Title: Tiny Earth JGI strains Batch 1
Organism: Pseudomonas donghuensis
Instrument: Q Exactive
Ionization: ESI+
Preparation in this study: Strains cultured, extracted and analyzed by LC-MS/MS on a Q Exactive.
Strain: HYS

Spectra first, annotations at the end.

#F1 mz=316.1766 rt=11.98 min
# s > 30 %
130.0503 [C5H8NO3+ (loss of C10H18O3)], 169.1228 [C10H17O2+ (loss of C5H9NO4)], 84.0451 [C4H6NO+]
# m 10–30 %
102.0556 [C4H8NO2+], 270.1706 [C14H24NO4+ (loss of CH2O2)], 148.0605 [C5H10NO4+ (loss of C10H16O2)]
# w ≤ 10 %
186.1495 [C10H20NO2+ (loss of C5H6O4)], 127.1124 [C8H15O+ (loss of C7H11NO5)], 57.0708 [C4H9+]
#F2 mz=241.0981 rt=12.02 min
# s > 30 %
241.0977 [precursor], 223.0871 [C14H11N2O+ (loss of H2O)]
# m 10–30 %
223.0507, 195.0922 [C13H11N2+ (loss of CH2O2)], 185.0714 [C11H9N2O+ (loss of C3H4O)]
# w ≤ 10 %
209.0712 [C13H9N2O+ (loss of CH4O)]
#F3 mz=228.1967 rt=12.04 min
# s > 30 %
168.1751 [C11H22N+ (loss of C2H4O2)], 228.1964 [precursor], 88.0400 [C3H6NO2+ (loss of C10H20)]
# m 10–30 %
95.0862 [C7H11+ (loss of C6H15NO2)], 151.1486 [C11H19+ (loss of C2H7NO2)], 81.0706 [C6H9+ (loss of C7H17NO2)], 69.0707 [C5H9+ (loss of C8H17NO2)], 109.1019 [C8H13+ (loss of C5H13NO2)]
# w ≤ 10 %
83.0862 [C6H11+ (loss of C7H15NO2)], 67.0550 [C5H7+ (loss of C8H19NO2)], 175.1485 [C13H19+ (loss of 2 H2O + NH3)]
#F4 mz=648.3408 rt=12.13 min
# s > 30 %
70.0660 [C4H8N+], 229.1553 [C11H21N2O3+]
# m 10–30 %
229.1346 [C14H17N2O+], 261.1608 [C15H21N2O2+], 392.1972 [C23H26N3O3+], 86.0972 [C5H12N+], 293.1286 [C18H17N2O2+], 130.0655 [C9H8N+], 98.0970 [C6H12N+], 263.1400 [C14H19N2O3+], 420.1922 [C24H26N3O4+], 136.0761 [C8H10NO+], 360.1922 [C19H26N3O4+]
# w ≤ 10 %
72.0817 [C4H10N+], 374.1867 [C23H24N3O2+], 183.1493 [C10H19N2O+], 630.3298 [C35H44N5O6+ (loss of H2O)], 289.1549 [C16H21N2O3+], 158.0601 [C10H8NO+], 162.0920, 233.1283, 212.1034, 361.1953, 116.0712, 567.2839
#F5 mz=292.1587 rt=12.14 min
# s > 30 %
153.1278 [C10H17O+ (loss of C3H9NO3S)], 135.1172 [C10H15+ (loss of C3H11NO4S)], 275.1318 [C13H23O4S+ (loss of NH3)], 69.0708 [C5H9+]
# m 10–30 %
171.1384 [C10H19O2+ (loss of C3H7NO2S)], 97.0656 [C6H9O+ (loss of C7H17NO3S)], 143.0894 [C8H15S+ (loss of C5H11NO4)], 81.0707 [C6H9+], 292.1581 [precursor]
# w ≤ 10 %
83.0863 [C6H11+], 107.0860 [C8H11+ (loss of C5H15NO4S)], 95.0863 [C7H11+ (loss of C6H15NO4S)], 93.0706 [C7H9+ (loss of C6H17NO4S)], 111.1175 [C8H15+ (loss of C5H11NO4S)], 109.1018 [C8H13+ (loss of C5H13NO4S)], 274.1479 [C13H24NO3S+ (loss of H2O)], 79.0550 [C6H7+], 57.0708 [C4H9+], 111.0810 [C7H11O+ (loss of C6H15NO3S)], 246.1526 [C12H24NO2S+ (loss of CH2O2)], 57.0344 [C3H5O+], 71.0501 [C4H7O+], 105.0012 [C3H5O2S+ (loss of C10H21NO2)], 67.0552, 115.0760

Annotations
F1 (316.1766): Ion C15H26NO6+, likely [M+H]+ of C15H25NO6; structure open. Likely class: Carboxylic acids and derivatives. Confidence 0.99.
Structure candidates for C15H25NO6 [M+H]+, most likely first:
- CCCCCCCC(=O)CC(=O)NC(CCC(=O)O)C(=O)O (in silico) (0.15)
- CCCCCCCC(=O)CC(=O)C(=O)NC(CCO)C(=O)O (in silico) (0.04)
- not listed (0.81)
F2 (241.0981): Ion C14H13N2O2+, likely [M+H]+ of C14H12N2O2; structure open. Likely class: Harmala alkaloids. Confidence 0.96.
Structure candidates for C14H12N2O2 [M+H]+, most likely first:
- CC(O)C(=O)c1nccc2c1[nH]c1ccccc12 (in silico) (0.12)
- not listed (0.88)
F3 (228.1967): Ion C13H26NO2+, likely [M+H]+ of C13H25NO2; structure open. Confidence 0.83.
F4 (648.3408): Ion C35H46N5O7+, likely [M+H]+ of C35H45N5O7; structure open. Confidence 0.96.
F5 (292.1587): Ion formula C13H26NO4S+; adduct and structure open. Likely class: Carboxylic acids and derivatives. Confidence 0.99.
